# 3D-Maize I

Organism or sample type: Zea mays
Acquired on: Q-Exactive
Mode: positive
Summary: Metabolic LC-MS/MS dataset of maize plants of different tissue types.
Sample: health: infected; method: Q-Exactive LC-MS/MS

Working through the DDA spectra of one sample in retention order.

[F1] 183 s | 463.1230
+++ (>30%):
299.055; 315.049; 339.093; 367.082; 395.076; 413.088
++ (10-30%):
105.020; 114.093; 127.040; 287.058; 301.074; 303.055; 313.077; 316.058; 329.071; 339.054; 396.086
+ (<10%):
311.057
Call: Ion formula C22H23O11+; adduct and structure open.
Peaks: 413.088 C21H17O9+ (loss of CH6O2); 396.086 C21H16O8+•; 395.076 C21H15O8+ (loss of CH8O3); 367.082 C20H15O7+ (loss of C2H8O4); 316.058 C16H12O7+•; 313.077 C10H17O11+; 311.057 C17H11O6+; 299.055 C16H11O6+; 127.040 C6H7O3+

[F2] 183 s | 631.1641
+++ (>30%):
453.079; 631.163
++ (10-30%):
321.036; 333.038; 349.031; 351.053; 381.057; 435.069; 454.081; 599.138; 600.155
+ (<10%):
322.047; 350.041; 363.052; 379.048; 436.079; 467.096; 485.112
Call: Likely formula C28H32O15 ([M+Na]+, ion C28H32NaO15+).
Peaks: 631.163 C28H32NaO15+ precursor; 599.138 C27H28NaO14+ (loss of CH4O); 467.096 C22H20NaO10+; 453.079 C21H18NaO10+; 435.069 C21H16NaO9+; 379.048 C11H16NaO13+; 351.053 C10H16NaO12+; 349.031 C17H10NaO7+; 333.038 C17H10NaO6+; 322.047 C18H10O6+•

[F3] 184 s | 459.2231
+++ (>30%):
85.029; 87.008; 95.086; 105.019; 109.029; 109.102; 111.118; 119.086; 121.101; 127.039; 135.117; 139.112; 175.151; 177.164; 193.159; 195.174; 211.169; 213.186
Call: Likely formula C22H34O10 ([M+H]+, ion C22H35O10+).
Peaks: 213.186 C13H25O2+; 211.169 C13H23O2+; 195.174 C13H23O+; 193.159 C13H21O+; 177.164 C13H21+; 139.112 C9H15O+; 135.117 C10H15+; 127.039 C6H7O3+; 121.101 C9H13+; 119.086 C9H11+; 109.102 C8H13+; 109.029 C6H5O2+; 105.019 C3H5O4+; 95.086 C7H11+; 87.008 C3H3O3+; 85.029 C4H5O2+
